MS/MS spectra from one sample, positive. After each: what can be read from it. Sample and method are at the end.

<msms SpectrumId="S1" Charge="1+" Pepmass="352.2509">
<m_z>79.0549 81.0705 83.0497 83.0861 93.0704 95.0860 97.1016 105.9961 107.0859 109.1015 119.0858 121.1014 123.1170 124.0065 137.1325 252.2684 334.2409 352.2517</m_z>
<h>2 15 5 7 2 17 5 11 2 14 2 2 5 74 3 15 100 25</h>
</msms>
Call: Ion C17H38NO4S+, likely [M+H]+ of C17H37NO4S; structure open. Likely class: Organic sulfonic acids and derivatives. RT = 583 s.
Annotated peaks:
352.2517: C17H38NO4S+ (precursor)
334.2409: C17H36NO3S+
252.2684: C17H34N+
124.0065: C2H6NO3S+
123.1170: C9H15+
109.1015: C8H13+
105.9961: C2H4NO2S+
97.1016: C7H13+
95.0860: C7H11+
83.0861: C6H11+
83.0497: C5H7O+
81.0705: C6H9+
Chance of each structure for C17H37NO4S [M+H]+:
0.30 Capnine, CC(C)CCCCCCCCCCCC(O)C(N)CS(=O)(=O)O
0.08 CCCCCCCCCCCCCCC(O)C(N)CS(=O)(=O)O (in silico)
0.62 not listed

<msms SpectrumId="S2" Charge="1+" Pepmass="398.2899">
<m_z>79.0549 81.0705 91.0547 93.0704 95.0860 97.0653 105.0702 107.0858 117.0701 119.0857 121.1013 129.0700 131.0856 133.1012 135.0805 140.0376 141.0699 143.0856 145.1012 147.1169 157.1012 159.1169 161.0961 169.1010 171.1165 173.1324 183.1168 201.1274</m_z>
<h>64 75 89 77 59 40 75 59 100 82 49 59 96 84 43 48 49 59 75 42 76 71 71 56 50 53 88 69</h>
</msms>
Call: The ion is C22H40NO5+. RT = 588 s.
Annotated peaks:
201.1274: C14H17O+
183.1168: C14H15+
173.1324: C13H17+
171.1165: C13H15+
169.1010: C13H13+
161.0961: C11H13O+
159.1169: C12H15+
157.1012: C12H13+
147.1169: C11H15+
143.0856: C11H11+
141.0699: C11H9+
129.0700: C10H9+
119.0857: C9H11+
117.0701: C9H9+
107.0858: C8H11+
105.0702: C8H9+
97.0653: C6H9O+
95.0860: C7H11+
93.0704: C7H9+
91.0547: C7H7+
81.0705: C6H9+
79.0549: C6H7+

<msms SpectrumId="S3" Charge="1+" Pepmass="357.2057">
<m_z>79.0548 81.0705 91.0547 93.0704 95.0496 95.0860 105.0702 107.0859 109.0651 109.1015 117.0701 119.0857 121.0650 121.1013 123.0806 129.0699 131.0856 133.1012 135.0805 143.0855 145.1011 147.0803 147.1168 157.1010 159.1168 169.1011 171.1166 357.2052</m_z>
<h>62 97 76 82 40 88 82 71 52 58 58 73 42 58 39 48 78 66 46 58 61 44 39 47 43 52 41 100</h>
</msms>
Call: The ion is C22H29O4+. RT = 588 s.
Annotated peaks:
357.2052: C22H29O4+ (precursor)
171.1166: C13H15+
169.1011: C13H13+
159.1168: C12H15+
157.1010: C12H13+
147.1168: C11H15+
147.0803: C10H11O+
143.0855: C11H11+
129.0699: C10H9+
121.0650: C8H9O+
119.0857: C9H11+
117.0701: C9H9+
109.1015: C8H13+
109.0651: C7H9O+
107.0859: C8H11+
105.0702: C8H9+
95.0860: C7H11+
95.0496: C6H7O+
93.0704: C7H9+
91.0547: C7H7+
81.0705: C6H9+
79.0548: C6H7+

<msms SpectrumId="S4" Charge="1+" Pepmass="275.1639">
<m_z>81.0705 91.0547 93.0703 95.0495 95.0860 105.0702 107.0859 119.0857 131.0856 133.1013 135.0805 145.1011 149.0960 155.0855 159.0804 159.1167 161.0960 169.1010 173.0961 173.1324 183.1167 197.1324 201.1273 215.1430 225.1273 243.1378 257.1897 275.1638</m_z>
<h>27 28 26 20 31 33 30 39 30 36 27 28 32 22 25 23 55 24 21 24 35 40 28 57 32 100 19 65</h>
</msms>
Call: The ion is C17H23O3+. RT = 589 s.
Annotated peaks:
275.1638: C17H23O3+ (precursor)
243.1378: C16H19O2+
225.1273: C16H17O+
215.1430: C15H19O+
201.1273: C14H17O+
197.1324: C15H17+
183.1167: C14H15+
173.1324: C13H17+
173.0961: C12H13O+
169.1010: C13H13+
161.0960: C11H13O+
159.1167: C12H15+
159.0804: C11H11O+
155.0855: C12H11+
149.0960: C10H13O+
119.0857: C9H11+
107.0859: C8H11+
105.0702: C8H9+
95.0860: C7H11+
95.0495: C6H7O+
93.0703: C7H9+
91.0547: C7H7+
81.0705: C6H9+

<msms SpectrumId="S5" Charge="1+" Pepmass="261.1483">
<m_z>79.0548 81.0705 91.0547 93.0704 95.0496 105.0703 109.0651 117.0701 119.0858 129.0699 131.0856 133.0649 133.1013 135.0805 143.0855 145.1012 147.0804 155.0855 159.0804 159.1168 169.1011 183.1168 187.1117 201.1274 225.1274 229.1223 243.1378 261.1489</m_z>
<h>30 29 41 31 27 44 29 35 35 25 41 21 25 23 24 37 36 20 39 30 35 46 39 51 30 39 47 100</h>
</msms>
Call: The ion is C16H21O3+. RT = 583 s.
Annotated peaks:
261.1489: C16H21O3+ (precursor)
243.1378: C16H19O2+
229.1223: C15H17O2+
225.1274: C16H17O+
201.1274: C14H17O+
187.1117: C13H15O+
183.1168: C14H15+
169.1011: C13H13+
159.1168: C12H15+
159.0804: C11H11O+
155.0855: C12H11+
147.0804: C10H11O+
143.0855: C11H11+
133.0649: C9H9O+
129.0699: C10H9+
119.0858: C9H11+
117.0701: C9H9+
109.0651: C7H9O+
105.0703: C8H9+
95.0496: C6H7O+
93.0704: C7H9+
91.0547: C7H7+
81.0705: C6H9+
79.0548: C6H7+

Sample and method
Source given for the study: environmental samples
Acquired on: Q Exactive
Sample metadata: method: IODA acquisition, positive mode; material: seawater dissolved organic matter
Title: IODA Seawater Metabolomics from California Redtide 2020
